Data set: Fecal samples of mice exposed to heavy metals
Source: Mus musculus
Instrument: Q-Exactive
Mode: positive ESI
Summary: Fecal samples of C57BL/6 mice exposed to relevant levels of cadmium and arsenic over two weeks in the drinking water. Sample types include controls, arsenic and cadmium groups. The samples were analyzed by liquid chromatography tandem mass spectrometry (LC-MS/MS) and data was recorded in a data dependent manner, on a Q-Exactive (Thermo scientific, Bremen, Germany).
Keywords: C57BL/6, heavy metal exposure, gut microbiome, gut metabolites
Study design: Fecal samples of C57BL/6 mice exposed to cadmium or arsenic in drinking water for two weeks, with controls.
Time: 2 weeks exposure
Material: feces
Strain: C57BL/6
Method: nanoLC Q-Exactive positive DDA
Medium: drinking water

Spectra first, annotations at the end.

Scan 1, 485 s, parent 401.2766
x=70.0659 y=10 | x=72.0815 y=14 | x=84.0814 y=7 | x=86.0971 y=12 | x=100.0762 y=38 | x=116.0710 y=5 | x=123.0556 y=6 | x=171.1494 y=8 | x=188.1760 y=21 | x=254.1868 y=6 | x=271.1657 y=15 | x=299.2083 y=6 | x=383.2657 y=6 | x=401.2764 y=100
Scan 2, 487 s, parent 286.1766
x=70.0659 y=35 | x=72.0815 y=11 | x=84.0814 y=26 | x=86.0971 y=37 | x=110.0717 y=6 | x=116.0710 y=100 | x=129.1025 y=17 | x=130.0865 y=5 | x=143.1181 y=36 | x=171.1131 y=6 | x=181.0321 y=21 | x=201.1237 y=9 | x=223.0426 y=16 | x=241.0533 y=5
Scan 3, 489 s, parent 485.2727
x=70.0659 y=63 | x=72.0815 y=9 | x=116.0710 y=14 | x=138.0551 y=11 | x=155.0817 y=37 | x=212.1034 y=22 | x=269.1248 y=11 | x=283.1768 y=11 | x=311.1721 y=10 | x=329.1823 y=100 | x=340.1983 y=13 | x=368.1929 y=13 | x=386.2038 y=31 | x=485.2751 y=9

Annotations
1 (401.2766): Likely formula C19H36N4O5 ([M+H]+, ion C19H37N4O5+). Likely class: Carboxylic acids and derivatives.
Assigned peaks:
- 401.2764 C19H37N4O5+ (precursor)
- 383.2657 C19H35N4O4+ loss of H2O
- 299.2083 C14H27N4O3+ loss of C5H10O2
- 271.1657 C13H23N2O4+ loss of C6H14N2O
- 254.1868 C13H24N3O2+ loss of C6H13NO3
- 188.1760 C9H22N3O+
- 171.1494 C9H19N2O+
- 123.0556 C6H7N2O+
- 116.0710 C5H10NO2+
- 100.0762 C5H10NO+
- 86.0971 C5H12N+
- 84.0814 C5H10N+
- 72.0815 C4H10N+
- 70.0659 C4H8N+
2 (286.1766): Likely formula C13H23N3O4 ([M+H]+, ion C13H24N3O4+). Likely class: Carboxylic acids and derivatives.
Assigned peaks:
- 201.1237 C9H17N2O3+ loss of C4H7NO
- 171.1131 C8H15N2O2+ loss of C5H9NO2
- 143.1181 C7H15N2O+ loss of C6H9NO3
- 130.0865 C6H12NO2+ loss of C7H12N2O2
- 129.1025 C6H13N2O+ loss of C7H11NO3
- 116.0710 C5H10NO2+ loss of C8H14N2O2
- 110.0717 C5H8N3+ loss of C8H16O4
- 86.0971 C5H12N+
- 84.0814 C5H10N+
- 72.0815 C4H10N+
- 70.0659 C4H8N+
Ranked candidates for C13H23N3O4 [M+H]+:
- Gly-Ile-Pro, CCC(C)C(NC(=O)CN)C(=O)N1CCCC1C(=O)O (33%)
- CC(C)CC(N)C(=O)NCC(=O)N1CCCC1C(=O)O (4%)
- Gly-Leu-Pro, CC(C)CC(NC(=O)CN)C(=O)N1CCCC1C(=O)O (4%)
- none of these (59%)
3 (485.2727): Likely formula C21H36N6O7 ([M+H]+, ion C21H37N6O7+). Likely class: Polypeptides.
Assigned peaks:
- 485.2751 C21H37N6O7+ (precursor)
- 386.2038 C16H28N5O6+ loss of C5H9NO
- 368.1929 C16H26N5O5+ loss of C5H11NO2
- 340.1983 C15H26N5O4+ loss of C6H11NO3
- 329.1823 C14H25N4O5+ loss of C7H12N2O2
- 311.1721 C14H23N4O4+ loss of C7H14N2O3
- 269.1248 C11H17N4O4+
- 212.1034 C9H14N3O3+
- 155.0817 C7H11N2O2+
- 138.0551 C7H8NO2+
- 116.0710 C5H10NO2+
- 72.0815 C4H10N+
- 70.0659 C4H8N+
